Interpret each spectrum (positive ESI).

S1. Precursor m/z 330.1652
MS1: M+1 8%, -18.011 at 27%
70.066 491 [C4H8N+]
72.081 415 [C4H10N+]
86.097 479 [C5H12N+]
116.071 862 [C5H10NO2+]
120.066 401 [C4H10NO3+]
141.102 479 [C7H13N2O+ (C7H11NO5 lost)]
144.065 404 [C6H10NO3+ (C8H14N2O3 lost)]
169.097 424 [C8H13N2O2+ (C6H11NO4 lost)]
186.123 1000 [C8H16N3O2+ (C6H8O4 lost)]
211.107 904 [C10H15N2O3+ (C4H9NO3 lost)]
Call: Best ion formula, uncertain: C14H24N3O6+. Eluted at 4.0 min. Collision energy 30.
Ranked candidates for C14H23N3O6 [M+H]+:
  Asp-Val-Pro, CC(C)C(NC(=O)C(N)CC(=O)O)C(=O)N1CCCC1C(=O)O 0.19
  something else 0.81

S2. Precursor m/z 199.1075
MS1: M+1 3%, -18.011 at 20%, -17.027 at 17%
70.066 124 [C4H8N+ (C5H7NO3 lost)]
85.040 149 [C3H5N2O+ (C6H10O2 lost)]
86.097 110 [C5H12N+ (C4H3NO3 lost)]
125.071 162 [C6H9N2O+ (C3H6O2 lost)]
153.102 1000 [C8H13N2O+ (CH2O2 lost)]
153.138 216
154.086 113 [C8H12NO2+ (CH3NO lost)]
154.105 108
181.097 192 [C9H13N2O2+ (H2O lost)]
199.107 476 [C9H15N2O3+ precursor]
Call: Ion formula C9H15N2O3+; adduct and structure open. Eluted at 4.0 min. Collision energy 30.

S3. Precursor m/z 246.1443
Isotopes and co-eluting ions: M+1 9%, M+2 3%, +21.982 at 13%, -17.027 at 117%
70.066 1000 [C4H8N+ (C6H12N2O4 lost)]
72.081 242 [C4H10N+ (C6H10N2O4 lost)]
86.097 719 [C5H12N+ (C5H8N2O4 lost)]
87.056 316 [C3H7N2O+ (C7H13NO3 lost)]
116.071 329 [C5H10NO2+ (C5H10N2O2 lost)]
166.086 651 [C9H12NO2+ (CH8N2O2 lost)]
171.132 246
187.107 239 [C8H15N2O3+ (C2H5NO lost)]
201.102 802
212.091 685
Call: C10H20N3O4+; most likely C10H19N3O4 as [M+H]+. No structure assigned. Likely class: Carboxylic acids and derivatives. Eluted at 4.2 min. Collision energy 30.

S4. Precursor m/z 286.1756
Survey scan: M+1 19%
70.066 498 [C4H8N+]
72.081 251 [C4H10N+]
86.097 169 [C5H12N+]
104.044 296
116.071 1000 [C5H10NO2+ (C8H14N2O2 lost)]
127.110 418
143.118 365 [C7H15N2O+ (C6H9NO3 lost)]
164.065 792
164.092 525 [C6H14NO4+ (C7H10N2 lost)]
165.096 352
Call: C13H24N3O4+; most likely C13H23N3O4 as [M+H]+. No structure assigned. Eluted at 3.9 min. Collision energy 30.

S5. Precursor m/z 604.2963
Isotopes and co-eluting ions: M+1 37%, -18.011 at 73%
70.066 968 [C4H8N+]
72.081 818 [C4H10N+]
116.071 285 [C5H10NO2+]
136.075 354 [C8H10NO+]
169.133 479 [C9H17N2O+]
197.128 464 [C10H17N2O2+]
227.102 742 [C10H15N2O4+]
233.128 669 [C13H17N2O2+]
261.123 1000 [C14H17N2O3+]
326.170 660 [C15H24N3O5+]
Call: C29H42N5O9+; most likely C29H41N5O9 as [M+H]+. No structure assigned. Likely class: Polypeptides. Eluted at 4.6 min. Collision energy 30.
Ranked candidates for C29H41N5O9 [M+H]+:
  beta-casochemotide-1, CC(C)C(NC(=O)C1CCCN1C(=O)C(N)Cc1ccc(O)cc1)C(=O)NC(CCC(=O)O)C(=O)N1CCCC1C(=O)O 0.56
  something else 0.44

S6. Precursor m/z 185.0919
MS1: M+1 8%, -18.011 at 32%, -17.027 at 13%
70.066 122 [C4H8N+ (C4H5NO3 lost)]
72.081 217 [C4H10N+ (C4H3NO3 lost)]
84.045 128 [C4H6NO+ (C4H7NO2 lost)]
139.086 1000 [C7H11N2O+ (CH2O2 lost)]
139.123 238
140.070 576 [C7H10NO2+ (CH3NO lost)]
141.066 464 [C6H9N2O2+ (C2H4O lost)]
155.081 231 [C7H11N2O2+ (CH2O lost)]
183.113 139
185.092 891 [C8H13N2O3+ precursor]
Call: Ion formula C8H13N2O3+; adduct and structure open. Eluted at 4.2 min. Collision energy 30.

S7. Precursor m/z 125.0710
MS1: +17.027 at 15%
70.066 1000 [C4H8N+ (C2HNO lost)]
81.045 234 [C4H5N2+ (C2H4O lost)]
84.045 196 [C4H6NO+ (C2H3N lost)]
84.081 208
95.061 101 [C5H7N2+ (CH2O lost)]
97.076 89 [C5H9N2+ (CO lost)]
98.060 73 [C5H8NO+ (HCN lost)]
108.045 550 [C6H6NO+ (NH3 lost)]
123.055 256
125.071 879 [C6H9N2O+ precursor]
Call: Ion formula C6H9N2O+; adduct and structure open. Eluted at 4.0 min. Collision energy 30.

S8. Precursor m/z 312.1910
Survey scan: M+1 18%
70.066 716 [C4H8N+]
72.081 147 [C4H10N+]
116.071 271 [C5H10NO2+ (C10H16N2O2 lost)]
156.076 45
169.097 72
169.133 625 [C9H17N2O+ (C6H9NO3 lost)]
170.137 54
197.128 335 [C10H17N2O2+ (C5H9NO2 lost)]
213.123 1000 [C10H17N2O3+ (C5H9NO lost)]
214.126 116
Call: [M+H]+ of C15H25N3O4. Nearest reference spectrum Val-pro-pro, NC(C(=O)N1CCCC1C(=O)N1CCCC1C(=O)O)C(C)C; the fit is partial, so an isomer is as likely. Class: Polypeptides. Eluted at 3.9 min. Collision energy 30.

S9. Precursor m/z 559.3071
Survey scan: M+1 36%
70.066 375 [C4H8N+]
72.081 258 [C4H10N+]
86.097 875 [C5H12N+]
101.071 688 [C4H9N2O+]
116.071 1000 [C5H10NO2+]
120.081 309 [C8H10N+]
166.086 419 [C9H12NO2+]
213.123 283 [C10H17N2O3+]
215.139 281 [C10H19N2O3+]
230.113 354 [C9H16N3O4+]
Call: C24H43N6O9+; most likely C24H42N6O9 as [M+H]+. No structure assigned. Likely class: Polypeptides. Eluted at 4.0 min. Collision energy 30.

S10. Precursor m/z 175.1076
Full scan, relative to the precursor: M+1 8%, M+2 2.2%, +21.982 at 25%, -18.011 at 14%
86.097 1000 [C5H12N+ (C2H3NO3 lost)]
87.010 81
87.100 66
128.108 234
129.102 193 [C6H13N2O+ (CH2O2 lost)]
130.032 178
130.042 73
132.102 359 [C6H14NO2+ (HNCO lost)]
173.101 66
175.108 100 [C7H15N2O3+ precursor]
Call: C7H15N2O3+; most likely C7H14N2O3 as [M+H]+. No structure assigned. Likely class: Carboxylic acids and derivatives. Eluted at 4.2 min. Collision energy 30.

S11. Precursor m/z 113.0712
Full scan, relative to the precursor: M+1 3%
68.050 67 [C4H6N+ (CH3NO lost)]
70.066 78 [C4H8N+ (HNCO lost)]
72.081 46
95.061 1000 [C5H7N2+ (H2O lost)]
96.064 56
113.071 883 [C5H9N2O+ precursor]
Call: C5H9N2O+; most likely C5H8N2O as [M+H]+. No structure assigned. Likely class: Azoles. Eluted at 3.9 min. Collision energy 30.
Ranked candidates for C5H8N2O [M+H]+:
  OCCc1c[nH]cn1 0.25
  something else 0.75

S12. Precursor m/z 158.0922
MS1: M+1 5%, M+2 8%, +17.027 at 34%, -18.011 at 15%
70.066 188 [C4H8N+ (C2H4N2O2 lost)]
72.081 56 [C4H10N+ (C2H2N2O2 lost)]
112.076 113
113.107 67
114.037 96
115.087 1000 [C5H11N2O+ (HNCO lost)]
116.071 42 [C5H10NO2+ (CH2N2 lost)]
116.090 67
141.000 57
141.066 79 [C6H9N2O2+ (NH3 lost)]
Call: C6H12N3O2+; most likely C6H11N3O2 as [M+H]+. No structure assigned. Eluted at 4.5 min. Collision energy 30.
Ranked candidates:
  Citrulline, NC(=O)NCCCC(N)C(=O)O as [M+H-H2O]+ 0.10
  4,6-dimethyl-1,2,5-triazepane-3,7-dione, CC1NC(C)C(O)=NN=C1O as [M+H]+ 0.09
  4-(4-aminobutyl)-1,2,5-oxadiazol-3-one, NCCCCc1no[nH]c1=O as [M+H]+ 0.05
  something else 0.76

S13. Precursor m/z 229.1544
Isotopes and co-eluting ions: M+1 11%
70.066 188 [C4H8N+ (C7H13NO3 lost)]
86.097 646 [C5H12N+ (C6H9NO3 lost)]
116.071 1000 [C5H10NO2+ (C6H11NO lost)]
117.074 57
141.102 294 [C7H13N2O+ (C4H8O2 lost)]
169.097 204 [C8H13N2O2+ (C3H8O lost)]
183.113 50 [C9H15N2O2+ (C2H6O lost)]
211.107 591
212.111 80
229.154 117 [C11H21N2O3+ precursor]
Call: Ion formula C11H21N2O3+; adduct and structure open. Likely class: Carboxylic acids and derivatives. Eluted at 3.9 min. Collision energy 30.

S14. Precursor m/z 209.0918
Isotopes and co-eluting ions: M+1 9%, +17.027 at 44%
70.066 1000 [C4H8N+ (C6H5NO3 lost)]
84.045 233 [C4H6NO+ (C6H7NO2 lost)]
110.071 155
120.081 442 [C8H10N+ (C2H3NO3 lost)]
136.087 102
166.061 96
166.086 91 [C9H12NO2+ (HNCO lost)]
181.097 489 [C9H13N2O2+ (CO lost)]
181.108 193
209.092 420 [C10H13N2O3+ precursor]
Call: Ion formula C10H13N2O3+; adduct and structure open. Likely class: Carboxylic acids and derivatives. Eluted at 4.2 min. Collision energy 30.
Ranked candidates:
  Cyclo(Pro-Glu), O=C(O)CCC1NC(=O)C2CCCN2C1=O as [M+H-H2O]+ 0.22
  1,7-diazatricyclo[7.3.0.03,7]dodecane-2,6,8-trione, O=C1C2CCC(=O)N2C(=O)C2CCCN12 as [M+H]+ 0.04
  CC1NC(C(=O)N2CCCC2C(=O)O)=CO1 as [M+H-H2O]+ 0.04
  something else 0.70

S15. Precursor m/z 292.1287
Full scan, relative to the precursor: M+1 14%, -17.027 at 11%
84.045 172 [C4H6NO+]
107.049 700 [C7H7O+ (C7H11N3O3 lost)]
129.102 269 [C6H13N2O+ (C8H5NO3 lost)]
136.076 961 [C8H10NO+ (C6H8N2O3 lost)]
207.113 936 [C11H15N2O2+ (C3H3NO2 lost)]
208.116 129
247.107 1000 [C13H15N2O3+ (CH3NO lost)]
248.111 141
255.133 801
275.102 404 [C14H15N2O4+ (NH3 lost)]
Call: C14H18N3O4+; most likely C14H17N3O4 as [M+H]+. No structure assigned. Eluted at 4.3 min. Collision energy 30.
Ranked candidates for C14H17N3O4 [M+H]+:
  NC(=O)CCC1NC(=O)C(Cc2ccc(O)cc2)NC1=O (in silico) 0.16
  something else 0.84

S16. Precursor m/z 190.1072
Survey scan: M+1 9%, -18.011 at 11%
72.081 157 [C4H10N+ (C4H6O4 lost)]
84.081 225 [C5H10N+ (C3H6O4 lost)]
85.065 222 [C5H9O+ (C3H7NO3 lost)]
86.097 782 [C5H12N+ (C3H4O4 lost)]
102.092 436 [C5H12NO+ (C3H4O3 lost)]
132.102 212 [C6H14NO2+ (C2H2O2 lost)]
143.118 197
144.102 1000 [C7H14NO2+ (CH2O2 lost)]
148.097 224 [C6H14NO3+ (C2H2O lost)]
188.048 104
Call: Ion formula C8H16NO4+; adduct and structure open. Eluted at 4.2 min. Collision energy 30.

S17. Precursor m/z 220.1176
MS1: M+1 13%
72.045 81 [C3H6NO+ (C6H12O4 lost)]
85.065 52 [C5H9O+ (C4H9NO4 lost)]
90.055 1000 [C3H8NO2+ (C6H10O3 lost)]
98.024 62 [C4H4NO2+ (C5H14O3 lost)]
103.076 95 [C5H11O2+ from *C(O)C(C)(C)CO]
116.034 155 [C4H6NO3+ from *C(=O)NCCC(=O)O]
124.076 62 [C7H10NO+ (C2H8O4 lost)]
184.097 217 [C9H14NO3+ (2 H2O lost)]
202.107 316 [C9H16NO4+ (H2O lost)]
220.118 281 [C9H18NO5+ precursor]
Call: Level 2: pantothenic acid | C9H17NO5 | [M+H]+ | CC(C)(CO)C(O)C(=O)NCCC(=O)O. Eluted at 4.7 min. Collision energy 30.

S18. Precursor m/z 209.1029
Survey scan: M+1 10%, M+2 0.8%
82.053 25
110.071 190 [C5H8N3+ (C4H5NO2 lost)]
136.087 130 [C7H10N3+ (C2H3NO2 lost)]
138.066 25 [C6H8N3O+ (C3H5NO lost)]
164.082 62 [C8H10N3O+ (CH3NO lost)]
166.061 122 [C7H8N3O2+ (C2H5N lost)]
181.108 264 [C8H13N4O+ (CO lost)]
182.112 29
192.076 81 [C9H10N3O2+ (NH3 lost)]
209.103 1000 [C9H13N4O2+ precursor]
Call: Ion formula C9H13N4O2+; adduct and structure open. Likely class: Carboxylic acids and derivatives. Eluted at 4.4 min. Collision energy 30.

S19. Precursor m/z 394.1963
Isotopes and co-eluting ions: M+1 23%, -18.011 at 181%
70.066 152 [C4H8N+]
86.097 1000 [C5H12N+]
120.081 603 [C8H10N+]
132.102 196 [C6H14NO2+]
166.072 241 [C5H12NO5+]
166.086 465 [C9H12NO2+]
229.118 140 [C10H17N2O4+ (C9H11NO2 lost)]
235.107 389 [C12H15N2O3+ (C7H13NO3 lost)]
260.102 285 [C13H14N3O3+ (C6H14O3 lost)]
281.113 721 [C13H17N2O5+ (C6H11NO lost)]
Call: C19H28N3O6+; most likely C19H27N3O6 as [M+H]+. No structure assigned. Eluted at 4.7 min. Collision energy 30.

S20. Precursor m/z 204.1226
72.081 357 [C4H10N+ (C5H8O4 lost)]
100.022 228
104.071 132 [C4H10NO2+ (C5H8O2 lost)]
112.112 120 [C7H14N+ (C2H4O4 lost)]
142.087 105 [C7H12NO2+ (C2H6O2 lost)]
146.027 663
158.117 1000 [C8H16NO2+ (CH2O2 lost)]
159.121 95
160.042 231
202.107 163
Call: Ion formula C9H18NO4+; adduct and structure open. Likely class: Carboxylic acids and derivatives. Eluted at 4.5 min. Collision energy 30.

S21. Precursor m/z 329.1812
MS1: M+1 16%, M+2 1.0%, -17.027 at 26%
70.066 54 [C4H8N+]
72.081 269 [C4H10N+]
86.097 53 [C5H12N+]
116.071 387 [C5H10NO2+]
127.087 66 [C6H11N2O+]
141.102 109 [C7H13N2O+ (C7H12N2O4 lost)]
169.097 180 [C8H13N2O2+ (C6H12N2O3 lost)]
186.123 1000 [C8H16N3O2+ (C6H9NO3 lost)]
187.127 85
214.118 68 [C9H16N3O3+ (C5H9NO2 lost)]
Call: C14H25N4O5+; most likely C14H24N4O5 as [M+H]+. No structure assigned. Likely class: Carboxylic acids and derivatives. Eluted at 4.2 min. Collision energy 30.
Ranked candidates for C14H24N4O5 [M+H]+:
  Asn-Val-Pro, CC(C)C(NC(=O)C(N)CC(N)=O)C(=O)N1CCCC1C(=O)O 0.56
  something else 0.44

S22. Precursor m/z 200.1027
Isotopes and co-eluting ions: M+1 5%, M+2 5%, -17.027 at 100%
84.045 77 [C4H6NO+ (C4H8N2O2 lost)]
86.097 95 [C5H12N+ (C3H2N2O3 lost)]
110.939 39
127.087 36
155.081 613 [C7H11N2O2+ (CH3NO lost)]
156.048 149
156.085 56
173.128 62
183.076 1000 [C8H11N2O3+ (NH3 lost)]
184.080 96
Call: Ion formula C8H14N3O3+; adduct and structure open. Eluted at 4.2 min. Collision energy 30.

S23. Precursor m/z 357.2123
70.066 433 [C4H8N+]
72.081 177 [C4H10N+]
77.071 262 [C2H9N2O+]
86.097 1000 [C5H12N+]
116.071 587 [C5H10NO2+]
131.118 180 [C6H15N2O+]
132.102 176 [C6H14NO2+]
209.092 159 [C10H13N2O3+ (C6H16N2O2 lost)]
211.107 167 [C10H15N2O3+ (C6H14N2O2 lost)]
244.129 287 [C10H18N3O4+ (C6H11NO lost)]
Call: C16H29N4O5+; most likely C16H28N4O5 as [M+H]+. No structure assigned. Likely class: Carboxylic acids and derivatives. Eluted at 4.0 min. Collision energy 30.

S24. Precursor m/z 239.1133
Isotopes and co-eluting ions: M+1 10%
110.071 96 [C5H8N3+ (C5H7NO3 lost)]
122.071 63 [C6H8N3+ (C4H7NO3 lost)]
150.066 63 [C7H8N3O+ (C3H7NO2 lost)]
166.061 78 [C7H8N3O2+ (C3H7NO lost)]
167.093 288 [C7H11N4O+ (C3H4O2 lost)]
193.108 123 [C9H13N4O+ (CH2O2 lost)]
195.087 930 [C8H11N4O2+ (C2H4O lost)]
196.091 78
221.103 252 [C10H13N4O2+ (H2O lost)]
239.113 1000 [C10H15N4O3+ precursor]
Call: C10H15N4O3+; most likely C10H14N4O3 as [M+H]+. No structure assigned. Likely class: Carboxylic acids and derivatives. Eluted at 4.7 min. Collision energy 30.
Ranked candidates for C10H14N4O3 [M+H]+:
  CC(O)C1NC(=O)C(Cc2cnc[nH]2)NC1=O (in silico) 0.16
  something else 0.84

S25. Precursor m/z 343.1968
70.066 495 [C4H8N+]
128.108 213 [C7H14NO+]
133.061 444 [C4H9N2O3+]
175.116 259
211.107 782 [C10H15N2O3+ (C5H12N2O2 lost)]
254.149 277 [C12H20N3O3+ (C3H7NO2 lost)]
278.169 343
307.168 492
325.179 293
343.197 1000 [C15H27N4O5+ precursor]
Call: C15H27N4O5+; most likely C15H26N4O5 as [M+H]+. No structure assigned. Eluted at 4.7 min. Collision energy 30.

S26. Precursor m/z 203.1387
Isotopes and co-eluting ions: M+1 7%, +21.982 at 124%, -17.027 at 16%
72.081 147 [C4H10N+ (C5H9NO3 lost)]
86.097 1000 [C5H12N+ (C4H7NO3 lost)]
126.055 338 [C6H8NO2+ (C3H11NO lost)]
132.102 759 [C6H14NO2+ (C3H5NO lost)]
146.027 177
156.048 487
157.133 192 [C8H17N2O+ (CH2O2 lost)]
158.063 175
159.091 309
160.042 159
Call: Ion formula C9H19N2O3+; adduct and structure open. Likely class: Carboxylic acids and derivatives. Eluted at 4.0 min. Collision energy 30.
Ranked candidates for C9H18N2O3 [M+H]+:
  Ala-Ile, CCC(C)C(NC(=O)C(C)N)C(=O)O 0.14
  Ala-Leu, CC(C)CC(NC(=O)C(C)N)C(=O)O 0.11
  something else 0.75

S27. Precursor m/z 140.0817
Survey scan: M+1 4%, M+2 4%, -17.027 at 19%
70.066 31
81.045 287 [C4H5N2+ (C2H5NO lost)]
91.114 164
95.061 66 [C5H7N2+ (CH3NO lost)]
112.076 34
122.060 38
122.071 145 [C6H8N3+ (H2O lost)]
123.055 1000 [C6H7N2O+ (NH3 lost)]
138.091 61
140.082 460 [C6H10N3O+ precursor]
Call: C6H10N3O+; most likely C6H9N3O as [M+H]+. No structure assigned. Eluted at 3.9 min. Collision energy 30.
Ranked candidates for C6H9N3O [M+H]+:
  histidinal, NC(C=O)Cc1c[nH]cn1 0.06
  4-Amino-5-hydroxymethyl-2-methylpyrimidine, Cc1ncc(CO)c(=N)[nH]1 0.04
  something else 0.90

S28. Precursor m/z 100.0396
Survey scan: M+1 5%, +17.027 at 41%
55.019 101 [C3H3O+ (CH3NO lost)]
55.055 67
56.050 78 [C3H6N+ (CO2 lost)]
58.066 58
72.045 1000 [C3H6NO+ (CO lost)]
73.048 41
82.029 83 [C4H4NO+ (H2O lost)]
82.066 42
83.086 30
100.040 724 [C4H6NO2+ precursor]
Call: Ion formula C4H6NO2+; adduct and structure open. May be an in-source fragment. Eluted at 4.6 min. Collision energy 30.

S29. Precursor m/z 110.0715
55.055 67 [C4H7+ (CHN3 lost)]
56.050 62 [C3H6N+ (C2H2N2 lost)]
68.050 61 [C4H6N+ (CH2N2 lost)]
70.066 72 [C4H8N+ (CN2 lost)]
81.070 56
82.053 59
82.066 70
83.061 401 [C4H7N2+ (HCN lost)]
93.045 252 [C5H5N2+ (NH3 lost)]
110.071 1000 [C5H8N3+ precursor]
Call: Ion formula C5H8N3+; adduct and structure open. May be an in-source fragment. Eluted at 4.1 min. Collision energy 30.

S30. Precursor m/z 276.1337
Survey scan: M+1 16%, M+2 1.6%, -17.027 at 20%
70.066 198 [C4H8N+]
72.081 130 [C4H10N+]
84.045 176 [C4H6NO+ (C10H12N2O2 lost)]
120.081 1000 [C8H10N+ (C6H8N2O3 lost)]
132.081 146 [C9H10N+ (C5H8N2O3 lost)]
173.128 154
178.086 313 [C10H12NO2+ (C4H6N2O lost)]
231.112 920 [C13H15N2O2+ (CH3NO lost)]
232.116 131
259.107 505 [C14H15N2O3+ (NH3 lost)]
Call: Ion formula C14H18N3O3+; adduct and structure open. Likely class: Carboxylic acids and derivatives. Eluted at 3.9 min. Collision energy 30.
Ranked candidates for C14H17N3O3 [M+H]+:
  Cyclo(S-Phe-S-Gln), NC(=O)CCC1NC(=O)C(Cc2ccccc2)NC1=O 0.30
  something else 0.70

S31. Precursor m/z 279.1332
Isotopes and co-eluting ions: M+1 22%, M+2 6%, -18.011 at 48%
70.066 100 [C4H8N+]
116.071 1000 [C5H10NO2+ (C9H9NO2 lost)]
117.074 55
136.076 931 [C8H10NO+ (C6H9NO3 lost)]
137.079 82
140.075 140
191.081 81
219.076 56
261.086 145
279.133 63 [C14H19N2O4+ precursor]
Call: Tentative: tyrosyl-proline (C14H18N2O4, [M+H]+), NC(Cc1ccc(O)cc1)C(=O)N1CCCC1C(=O)O, or a close isomer. (Organic acids and derivatives / Carboxylic acids and derivatives). Eluted at 4.1 min. Collision energy 30.

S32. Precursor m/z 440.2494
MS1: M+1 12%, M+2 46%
70.066 365 [C4H8N+]
86.097 102 [C5H12N+]
116.071 179 [C5H10NO2+]
135.066 47 [C6H7N4+]
183.113 31
200.139 185 [C9H18N3O2+]
213.123 1000 [C10H17N2O3+]
214.127 109
229.154 58 [C11H21N2O3+]
244.129 48 [C10H18N3O4+ (C10H16N2O2 lost)]
Call: C20H34N5O6+; most likely C20H33N5O6 as [M+H]+. No structure assigned. Eluted at 3.9 min. Collision energy 30.
Ranked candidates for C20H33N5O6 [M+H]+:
  CCC(C)C(NC(=O)C(N)CC(N)=O)C(=O)N1CCCC1C(=O)N1CCCC1C(=O)O (in silico) 0.15
  something else 0.85

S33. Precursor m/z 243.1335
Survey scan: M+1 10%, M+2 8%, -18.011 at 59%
72.081 189 [C4H10N+ (C7H9NO4 lost)]
84.045 254 [C4H6NO+ (C7H13NO3 lost)]
84.081 144 [C5H10N+ (C6H9NO4 lost)]
86.097 904 [C5H12N+ (C6H7NO4 lost)]
129.066 273 [C5H9N2O2+ (C6H10O2 lost)]
142.032 213
144.102 521 [C7H14NO2+ (C4H5NO2 lost)]
197.128 1000 [C10H17N2O2+ (CH2O2 lost)]
198.132 142
225.123 461 [C11H17N2O3+ (H2O lost)]
Call: C11H19N2O4+; most likely C11H18N2O4 as [M+H]+. No structure assigned. Eluted at 4.0 min. Collision energy 30.

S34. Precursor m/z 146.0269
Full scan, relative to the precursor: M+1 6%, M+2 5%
58.996 105 [C2H3S+ (C3H5NO2 lost)]
86.990 168 [C3H3OS+ (C2H5NO lost)]
100.022 1000 [C4H6NS+ (CH2O2 lost)]
101.025 55
101.098 35
105.001 343 [C3H5O2S+ (C2H3N lost)]
146.027 730 [C5H8NO2S+ precursor]
Call: Ion formula C5H8NO2S+; adduct and structure open. Likely class: Carboxylic acids and derivatives. Eluted at 4.1 min. Collision energy 30.

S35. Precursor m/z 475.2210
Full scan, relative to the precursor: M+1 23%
70.066 625 [C4H8N+]
86.097 42 [C5H12N+]
171.076 180 [C7H11N2O3+]
183.149 43 [C10H19N2O+]
219.079 119 [C8H15N2O3S+]
229.097 41
229.154 1000 [C11H21N2O3+]
230.158 119
Call: Ion formula C20H35N4O7S+; adduct and structure open. Eluted at 4.2 min. Collision energy 30.

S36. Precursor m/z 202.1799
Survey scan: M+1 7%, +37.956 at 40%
62.061 100 [C2H8NO+ (C9H16O lost)]
70.066 153 [C4H8N+ (C7H16O2 lost)]
72.081 105 [C4H10N+ (C7H14O2 lost)]
86.097 999 [C5H12N+ (C6H12O2 lost)]
102.092 265 [C5H12NO+ (C6H12O lost)]
132.102 352 [C6H14NO2+ (C5H10 lost)]
156.048 198
159.091 157
173.128 201
202.180 1000 [C11H24NO2+ precursor]
Call: Ion formula C11H24NO2+; adduct and structure open. Likely class: Carboxylic acids and derivatives. Eluted at 3.9 min. Collision energy 30.

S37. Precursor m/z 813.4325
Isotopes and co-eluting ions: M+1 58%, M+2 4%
70.066 387 [C4H8N+]
72.081 237 [C4H10N+]
183.149 491 [C10H19N2O+]
199.107 156 [C9H15N2O3+]
211.144 693 [C11H19N2O2+]
217.118 803 [C9H17N2O4+]
294.181 265 [C15H24N3O3+]
312.191 1000 [C15H26N3O4+]
318.165 480 [C13H24N3O6+]
528.302 156
Call: C36H61N8O13+; most likely C36H60N8O13 as [M+H]+. No structure assigned. Eluted at 4.2 min. Collision energy 30.

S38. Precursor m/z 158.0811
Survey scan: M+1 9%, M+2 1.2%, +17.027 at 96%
70.066 102 [C4H8N+ (C3H4O3 lost)]
84.045 75 [C4H6NO+ (C3H6O2 lost)]
86.097 119 [C5H12N+ (C2O3 lost)]
112.076 553 [C6H10NO+ (CH2O2 lost)]
113.079 47
114.037 112
116.071 53 [C5H10NO2+ (C2H2O lost)]
129.102 49
140.070 50 [C7H10NO2+ (H2O lost)]
158.081 1000 [C7H12NO3+ precursor]
Call: C7H12NO3+; most likely C7H11NO3 as [M+H]+. No structure assigned. Eluted at 4.2 min. Collision energy 30.

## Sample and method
Sample origin: Mus musculus gut microbiota
MS platform: Thermo Q Exactive Orbitrap
Study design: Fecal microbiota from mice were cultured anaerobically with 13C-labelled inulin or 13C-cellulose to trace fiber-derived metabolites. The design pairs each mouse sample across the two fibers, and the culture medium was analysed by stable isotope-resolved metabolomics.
Material: culture medium of fecal microbiota
Treatment: 13C-inulin
Dose: 4 g/L
Time: 24 h
Method: HILIC positive mode
Data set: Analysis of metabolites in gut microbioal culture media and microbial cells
